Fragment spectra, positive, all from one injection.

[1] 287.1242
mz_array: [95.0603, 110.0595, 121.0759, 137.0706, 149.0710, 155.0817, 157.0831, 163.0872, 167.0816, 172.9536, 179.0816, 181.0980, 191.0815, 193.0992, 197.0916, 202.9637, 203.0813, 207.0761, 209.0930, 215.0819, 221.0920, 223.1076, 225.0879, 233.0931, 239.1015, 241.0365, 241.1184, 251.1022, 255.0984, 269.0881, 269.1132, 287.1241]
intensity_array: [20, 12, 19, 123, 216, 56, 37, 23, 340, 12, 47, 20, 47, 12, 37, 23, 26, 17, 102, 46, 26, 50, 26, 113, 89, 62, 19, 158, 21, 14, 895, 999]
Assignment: C12H19N2O6+; most likely C12H18N2O6 as [M+H]+. No structure assigned. (p = 0.95). Retention 1.1 min.
Annotated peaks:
137.0706 C7H9N2O+
149.0710 C8H9N2O+
155.0817 C7H11N2O2+
167.0816 C8H11N2O2+
179.0816 C9H11N2O2+
191.0815 C10H11N2O2+ loss of C2H8O4
197.0916 C9H13N2O3+ loss of C3H6O3
209.0930 C10H13N2O3+ loss of C2H6O3
215.0819 C12H11N2O2+ loss of H8O4
223.1076 C11H15N2O3+ loss of CH2O2 + H2O
233.0931 C12H13N2O3+ loss of 3 H2O
251.1022 C12H15N2O4+ loss of 2 H2O
269.1132 C12H17N2O5+ loss of H2O
287.1241 precursor

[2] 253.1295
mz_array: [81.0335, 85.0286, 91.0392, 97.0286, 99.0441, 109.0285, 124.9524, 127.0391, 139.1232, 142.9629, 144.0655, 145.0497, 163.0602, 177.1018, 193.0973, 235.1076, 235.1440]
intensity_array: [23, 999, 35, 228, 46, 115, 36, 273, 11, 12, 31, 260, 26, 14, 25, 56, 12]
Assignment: C10H21O7+; most likely C10H20O7 as [M+H]+. No structure assigned. (p = 0.94). Retention 1.2 min.
Annotated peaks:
85.0286 C4H5O2+
97.0286 C5H5O2+
99.0441 C5H7O2+
109.0285 C6H5O2+
127.0391 C6H7O3+

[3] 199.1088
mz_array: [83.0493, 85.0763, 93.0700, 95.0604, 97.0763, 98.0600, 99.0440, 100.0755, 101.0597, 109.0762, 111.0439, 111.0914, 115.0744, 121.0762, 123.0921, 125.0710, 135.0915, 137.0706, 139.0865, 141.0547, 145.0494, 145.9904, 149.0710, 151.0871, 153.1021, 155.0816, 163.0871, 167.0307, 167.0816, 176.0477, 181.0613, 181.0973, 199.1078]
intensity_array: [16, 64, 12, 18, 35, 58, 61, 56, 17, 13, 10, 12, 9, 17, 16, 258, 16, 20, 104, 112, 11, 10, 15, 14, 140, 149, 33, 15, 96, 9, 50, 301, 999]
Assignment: Ion formula C9H15N2O3+; adduct and structure open. (p = 0.98). Retention 1.2 min.
Annotated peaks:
83.0493 C5H7O+
85.0763 C4H9N2+
95.0604 C5H7N2+
97.0763 C5H9N2+
98.0600 C5H8NO+
99.0440 C5H7O2+
100.0755 C5H10NO+ loss of C4H5NO2
101.0597 C5H9O2+ loss of C4H6N2O
109.0762 C6H9N2+ loss of C3H6O3
121.0762 C7H9N2+ loss of C2H6O3
123.0921 C7H11N2+ loss of C2H4O3
125.0710 C6H9N2O+ loss of C3H6O2
135.0915 C8H11N2+ loss of CH2O2 + H2O
137.0706 C7H9N2O+ loss of C2H6O2
139.0865 C7H11N2O+ loss of C2H4O2
141.0547 C7H9O3+ loss of C2H6N2
149.0710 C8H9N2O+ loss of CH6O2
151.0871 C8H11N2O+ loss of CH4O2
153.1021 C8H13N2O+ loss of CH2O2
155.0816 C7H11N2O2+ loss of C2H4O
163.0871 C9H11N2O+ loss of 2 H2O
167.0816 C8H11N2O2+ loss of CH4O
181.0973 C9H13N2O2+ loss of H2O
199.1078 precursor

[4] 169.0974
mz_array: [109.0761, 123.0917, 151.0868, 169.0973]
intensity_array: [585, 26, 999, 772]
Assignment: C8H13N2O2+; most likely C8H12N2O2 as [M+H]+. No structure assigned. Class: Azoles. (p = 1.00). Retention 1.2 min.
Annotated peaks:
109.0761 C6H9N2+ loss of C2H4O2
151.0868 C8H11N2O+ loss of H2O
169.0973 precursor

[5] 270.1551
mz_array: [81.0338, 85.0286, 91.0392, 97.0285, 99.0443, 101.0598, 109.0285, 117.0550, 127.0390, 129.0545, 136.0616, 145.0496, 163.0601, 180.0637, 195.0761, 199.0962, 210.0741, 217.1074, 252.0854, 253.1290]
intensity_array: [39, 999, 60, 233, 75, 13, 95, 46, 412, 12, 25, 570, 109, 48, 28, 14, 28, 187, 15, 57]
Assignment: C10H24NO7+; most likely C10H20O7 as [M+NH4]+. No structure assigned. (p = 0.99). Retention 1.3 min.
Annotated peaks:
85.0286 C4H5O2+
91.0392 C3H7O3+
97.0285 C5H5O2+
99.0443 C5H7O2+
109.0285 C6H5O2+
117.0550 C5H9O3+
127.0390 C6H7O3+
145.0496 C6H9O4+
217.1074 C10H17O5+ loss of 2 H2O + NH3
253.1290 C10H21O7+ loss of NH3

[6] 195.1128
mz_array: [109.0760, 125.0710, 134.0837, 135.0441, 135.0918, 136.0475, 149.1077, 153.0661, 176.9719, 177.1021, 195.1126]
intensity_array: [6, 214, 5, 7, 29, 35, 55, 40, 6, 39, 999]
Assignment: Ion formula C10H15N2O2+; adduct and structure open. (p = 1.00). Retention 1.3 min.
Structure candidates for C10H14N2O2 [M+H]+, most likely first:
O=C1C2CCCN2C(=O)C2CCCN12 0.47
C=CCC1NC(=O)C2CCCN2C1=O 0.15
3,6-bis(prop-2-enyl)piperazine-2,5-dione, C=CCC1NC(=O)C(CC=C)NC1=O 0.06
none of these 0.32
Annotated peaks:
125.0710 C6H9N2O+ loss of C4H6O
135.0918 C8H11N2+ loss of C2H4O2
149.1077 C9H13N2+ loss of CH2O2
153.0661 C7H9N2O2+ loss of C3H6
177.1021 C10H13N2O+ loss of H2O
195.1126 precursor

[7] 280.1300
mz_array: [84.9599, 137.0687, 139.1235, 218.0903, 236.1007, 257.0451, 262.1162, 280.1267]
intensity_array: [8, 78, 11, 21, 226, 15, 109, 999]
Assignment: Unknown. Retention 1.3 min.

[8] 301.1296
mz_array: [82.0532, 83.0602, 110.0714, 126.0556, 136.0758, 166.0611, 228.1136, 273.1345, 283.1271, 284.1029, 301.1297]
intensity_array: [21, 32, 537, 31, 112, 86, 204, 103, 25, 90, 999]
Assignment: C15H17N4O3+; most likely C15H16N4O3 as [M+H]+. No structure assigned. (p = 0.90). Retention 1.4 min.
Structure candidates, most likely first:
O=C1NC(Cc2cnc[nH]2)C(=O)NC1Cc1ccc(O)cc1 as [M+H]+ (in silico) 0.19
YH dipeptide, NC(Cc1ccc(O)cc1)C(=O)NC(Cc1cnc[nH]1)C(=O)O as [M+H-H2O]+ 0.05
none of these 0.76
Annotated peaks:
83.0602 C4H7N2+
110.0714 C5H8N3+
126.0556 C6H8NO2+
136.0758 C8H10NO+
166.0611 C7H8N3O2+
228.1136 C13H14N3O+ loss of C2H3NO2
273.1345 C14H17N4O2+ loss of CO
284.1029 C15H14N3O3+ loss of NH3
301.1297 precursor

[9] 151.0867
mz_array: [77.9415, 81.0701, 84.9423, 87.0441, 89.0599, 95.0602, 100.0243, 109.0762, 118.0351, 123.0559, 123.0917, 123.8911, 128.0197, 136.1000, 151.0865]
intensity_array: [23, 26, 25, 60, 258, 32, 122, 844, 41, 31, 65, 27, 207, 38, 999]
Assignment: Ion formula C8H11N2O+; adduct and structure open. (p = 0.99). Retention 1.4 min.
Structure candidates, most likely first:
3-(1,5-dimethylpyrazol-3-yl)propanoic acid, Cc1cc(CCC(=O)O)nn1C as [M+H-H2O]+ 0.04
2-Acetyl-3,6-dimethylpyrazine, CC(=O)c1nc(C)cnc1C as [M+H]+ 0.04
2-Acetyl-3,5-dimethylpyrazine, CC(=O)c1ncc(C)nc1C as [M+H]+ 0.03
none of these 0.89
Annotated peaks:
109.0762 C6H9N2+ loss of C2H2O
123.0917 C7H11N2+ loss of CO
151.0865 precursor

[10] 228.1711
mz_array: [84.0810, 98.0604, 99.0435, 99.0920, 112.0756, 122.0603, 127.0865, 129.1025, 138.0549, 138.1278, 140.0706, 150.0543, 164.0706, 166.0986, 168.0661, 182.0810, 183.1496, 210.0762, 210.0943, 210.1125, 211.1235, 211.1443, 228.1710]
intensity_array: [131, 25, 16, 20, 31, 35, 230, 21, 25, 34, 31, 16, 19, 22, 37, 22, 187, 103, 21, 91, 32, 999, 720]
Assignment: C11H22N3O2+; most likely C11H21N3O2 as [M+H]+. No structure assigned. (p = 0.89). Retention 1.4 min.
Structure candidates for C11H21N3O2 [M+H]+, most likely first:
3-(4-aminobutyl)-6-propan-2-ylpiperazine-2,5-dione, CC(C)C1NC(=O)C(CCCCN)NC1=O (in silico) 0.18
none of these 0.82
Annotated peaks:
84.0810 C5H10N+
127.0865 C6H11N2O+
183.1496 C10H19N2O+ loss of CH3NO
211.1443 C11H19N2O2+ loss of NH3
228.1710 precursor

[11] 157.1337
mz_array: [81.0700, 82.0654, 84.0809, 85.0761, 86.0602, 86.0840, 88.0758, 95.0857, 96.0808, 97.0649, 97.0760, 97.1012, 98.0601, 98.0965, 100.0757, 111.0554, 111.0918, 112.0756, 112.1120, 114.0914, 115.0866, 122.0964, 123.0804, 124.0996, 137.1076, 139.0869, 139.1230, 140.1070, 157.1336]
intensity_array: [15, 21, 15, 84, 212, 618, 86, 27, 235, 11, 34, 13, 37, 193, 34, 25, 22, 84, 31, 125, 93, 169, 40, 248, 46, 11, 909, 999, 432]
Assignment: Ion formula C8H17N2O+; adduct and structure open. (p = 0.99). Retention 1.5 min.
Annotated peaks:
85.0761 C4H9N2+ loss of C4H8O
86.0602 C4H8NO+ loss of C4H9N
88.0758 C4H10NO+ loss of C4H7N
96.0808 C6H10N+ loss of C2H7NO
98.0965 C6H12N+ loss of C2H5NO
112.0756 C6H10NO+ loss of C2H7N
114.0914 C6H12NO+ loss of C2H5N
115.0866 C5H11N2O+ loss of C3H6
122.0964 C8H12N+ loss of H2O + NH3
139.1230 C8H15N2+ loss of H2O
140.1070 C8H14NO+ loss of NH3
157.1336 precursor

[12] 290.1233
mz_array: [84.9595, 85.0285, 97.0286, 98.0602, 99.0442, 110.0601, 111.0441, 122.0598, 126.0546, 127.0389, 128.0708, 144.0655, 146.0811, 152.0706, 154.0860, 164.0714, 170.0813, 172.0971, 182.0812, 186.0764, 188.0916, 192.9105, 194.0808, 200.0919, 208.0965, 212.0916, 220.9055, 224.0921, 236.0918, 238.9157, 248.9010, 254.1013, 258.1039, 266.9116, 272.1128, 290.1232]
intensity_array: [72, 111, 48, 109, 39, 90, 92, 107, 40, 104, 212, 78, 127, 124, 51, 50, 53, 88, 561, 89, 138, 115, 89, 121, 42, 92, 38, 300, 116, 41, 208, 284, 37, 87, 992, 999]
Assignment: Ion formula C12H20NO7+; adduct and structure open. (p = 0.99). Retention 1.6 min.
Annotated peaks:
85.0285 C4H5O2+
97.0286 C5H5O2+
98.0602 C5H8NO+
110.0601 C6H8NO+
111.0441 C6H7O2+
122.0598 C7H8NO+
126.0546 C6H8NO2+
127.0389 C6H7O3+
128.0708 C6H10NO2+
144.0655 C6H10NO3+
146.0811 C6H12NO3+
152.0706 C8H10NO2+
154.0860 C8H12NO2+
164.0714 C9H10NO2+
170.0813 C8H12NO3+
172.0971 C8H14NO3+
182.0812 C9H12NO3+
186.0764 C8H12NO4+
188.0916 C8H14NO4+
194.0808 C10H12NO3+ loss of C2H8O4
200.0919 C9H14NO4+ loss of C3H6O3
208.0965 C11H14NO3+ loss of CH6O4
212.0916 C10H14NO4+ loss of C2H6O3
224.0921 C11H14NO4+ loss of CH6O3
236.0918 C12H14NO4+ loss of 3 H2O
272.1128 C12H18NO6+ loss of H2O
290.1232 precursor

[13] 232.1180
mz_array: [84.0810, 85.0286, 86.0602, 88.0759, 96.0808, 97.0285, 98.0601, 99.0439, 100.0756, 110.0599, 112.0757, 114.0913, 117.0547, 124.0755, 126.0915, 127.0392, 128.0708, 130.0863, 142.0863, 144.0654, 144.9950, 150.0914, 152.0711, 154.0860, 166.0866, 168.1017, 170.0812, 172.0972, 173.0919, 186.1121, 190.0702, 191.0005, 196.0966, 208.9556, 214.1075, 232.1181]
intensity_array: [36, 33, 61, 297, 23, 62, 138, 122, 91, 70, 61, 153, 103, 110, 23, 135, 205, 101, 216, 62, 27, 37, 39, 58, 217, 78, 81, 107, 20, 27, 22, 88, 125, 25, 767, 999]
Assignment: Ion formula C10H18NO5+; adduct and structure open. (p = 0.99). Retention 1.6 min.
Annotated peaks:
84.0810 C5H10N+
85.0286 C4H5O2+
86.0602 C4H8NO+
88.0759 C4H10NO+
97.0285 C5H5O2+
98.0601 C5H8NO+
99.0439 C5H7O2+
100.0756 C5H10NO+
110.0599 C6H8NO+
112.0757 C6H10NO+
114.0913 C6H12NO+
117.0547 C5H9O3+
124.0755 C7H10NO+
127.0392 C6H7O3+
128.0708 C6H10NO2+
130.0863 C6H12NO2+
142.0863 C7H12NO2+ loss of C3H6O3
144.0654 C6H10NO3+ loss of C4H8O2
150.0914 C9H12NO+ loss of CH6O4
152.0711 C8H10NO2+ loss of C2H8O3
154.0860 C8H12NO2+ loss of C2H6O3
166.0866 C9H12NO2+ loss of CH6O3
168.1017 C9H14NO2+ loss of CH2O2 + H2O
170.0812 C8H12NO3+ loss of C2H6O2
172.0972 C8H14NO3+ loss of C2H4O2
196.0966 C10H14NO3+ loss of 2 H2O
214.1075 C10H16NO4+ loss of H2O
232.1181 precursor

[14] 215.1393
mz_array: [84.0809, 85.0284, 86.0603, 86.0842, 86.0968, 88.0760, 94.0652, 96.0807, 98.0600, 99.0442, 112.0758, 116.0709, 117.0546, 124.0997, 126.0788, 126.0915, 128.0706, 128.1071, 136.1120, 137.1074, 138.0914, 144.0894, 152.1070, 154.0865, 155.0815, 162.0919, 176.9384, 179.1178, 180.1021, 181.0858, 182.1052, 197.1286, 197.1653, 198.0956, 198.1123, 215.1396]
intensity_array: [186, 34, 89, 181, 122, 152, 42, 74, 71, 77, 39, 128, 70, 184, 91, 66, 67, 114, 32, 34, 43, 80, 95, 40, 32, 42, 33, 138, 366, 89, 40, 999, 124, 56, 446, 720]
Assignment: C10H19N2O3+; most likely C10H18N2O3 as [M+H]+. No structure assigned. (p = 0.76). Retention 1.6 min.
Annotated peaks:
84.0809 C5H10N+
86.0603 C4H8NO+
86.0968 C5H12N+
88.0760 C4H10NO+
94.0652 C6H8N+
96.0807 C6H10N+
98.0600 C5H8NO+
99.0442 C5H7O2+
116.0709 C5H10NO2+ loss of C5H9NO
117.0546 C5H9O3+ loss of C5H10N2
126.0915 C7H12NO+ loss of C3H7NO2
128.0706 C6H10NO2+ loss of C4H9NO
128.1071 C7H14NO+ loss of C3H5NO2
138.0914 C8H12NO+ loss of C2H7NO2
152.1070 C9H14NO+ loss of CH5NO2
154.0865 C8H12NO2+ loss of C2H7NO
162.0919 C10H12NO+ loss of 2 H2O + NH3
179.1178 C10H15N2O+ loss of 2 H2O
180.1021 C10H14NO2+ loss of H2O + NH3
197.1286 C10H17N2O2+ loss of H2O
198.1123 C10H16NO3+ loss of NH3
215.1396 precursor

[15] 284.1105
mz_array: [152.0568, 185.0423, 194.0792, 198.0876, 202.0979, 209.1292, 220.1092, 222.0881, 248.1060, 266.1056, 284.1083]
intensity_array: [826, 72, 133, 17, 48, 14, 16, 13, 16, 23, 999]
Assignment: No annotation. Retention 1.7 min.

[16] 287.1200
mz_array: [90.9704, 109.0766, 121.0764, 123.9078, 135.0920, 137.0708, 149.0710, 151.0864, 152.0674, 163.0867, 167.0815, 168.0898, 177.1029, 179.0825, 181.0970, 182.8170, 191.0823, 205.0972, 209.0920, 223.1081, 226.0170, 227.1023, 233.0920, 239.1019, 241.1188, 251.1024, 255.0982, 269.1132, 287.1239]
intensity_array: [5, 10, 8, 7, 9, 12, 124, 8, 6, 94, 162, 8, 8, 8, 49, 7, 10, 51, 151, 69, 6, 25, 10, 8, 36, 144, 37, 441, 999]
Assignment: Not annotated. Retention 1.7 min.

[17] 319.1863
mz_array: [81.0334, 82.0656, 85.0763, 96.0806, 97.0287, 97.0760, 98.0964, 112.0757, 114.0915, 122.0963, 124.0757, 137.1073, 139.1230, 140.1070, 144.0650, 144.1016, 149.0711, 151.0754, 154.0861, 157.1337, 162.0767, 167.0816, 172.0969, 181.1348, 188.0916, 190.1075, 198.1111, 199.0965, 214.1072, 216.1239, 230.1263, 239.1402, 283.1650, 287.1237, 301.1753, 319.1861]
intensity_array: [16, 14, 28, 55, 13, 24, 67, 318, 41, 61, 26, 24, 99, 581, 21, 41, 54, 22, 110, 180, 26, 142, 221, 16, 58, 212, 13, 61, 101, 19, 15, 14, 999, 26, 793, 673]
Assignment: C14H27N2O6+; most likely C14H26N2O6 as [M+H]+. No structure assigned. (p = 0.75). Retention 1.7 min.
Annotated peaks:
96.0806 C6H10N+
98.0964 C6H12N+
112.0757 C6H10NO+
114.0915 C6H12NO+
122.0963 C8H12N+
139.1230 C8H15N2+
140.1070 C8H14NO+
144.1016 C7H14NO2+
149.0711 C8H9N2O+
154.0861 C8H12NO2+
157.1337 C8H17N2O+
167.0816 C8H11N2O2+
172.0969 C8H14NO3+
188.0916 C8H14NO4+
190.1075 C8H16NO4+
199.0965 C10H15O4+
214.1072 C10H16NO4+
283.1650 C14H23N2O4+ loss of 2 H2O
301.1753 C14H25N2O5+ loss of H2O
319.1861 precursor

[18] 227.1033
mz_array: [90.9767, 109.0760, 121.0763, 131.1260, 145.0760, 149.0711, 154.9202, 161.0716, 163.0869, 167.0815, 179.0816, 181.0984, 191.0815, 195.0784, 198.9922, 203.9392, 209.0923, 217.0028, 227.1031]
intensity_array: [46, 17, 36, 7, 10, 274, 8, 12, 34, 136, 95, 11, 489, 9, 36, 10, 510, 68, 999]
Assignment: C10H15N2O4+; most likely C10H14N2O4 as [M+H]+. No structure assigned. (p = 0.85). Retention 1.7 min.
Annotated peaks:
121.0763 C7H9N2+
149.0711 C8H9N2O+ loss of C2H6O3
163.0869 C9H11N2O+ loss of CH2O2 + H2O
167.0815 C8H11N2O2+ loss of C2H4O2
179.0816 C9H11N2O2+ loss of CH4O2
191.0815 C10H11N2O2+ loss of 2 H2O
209.0923 C10H13N2O3+ loss of H2O
227.1031 precursor

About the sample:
Organism or sample type: Fusarium culmorum
MS platform: Q-Exactive
Preparation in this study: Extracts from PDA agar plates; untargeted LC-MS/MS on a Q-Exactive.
Medium: PDA agar
Treatment: monoculture
Project: Fusarium - Serratia Interaction
Accession: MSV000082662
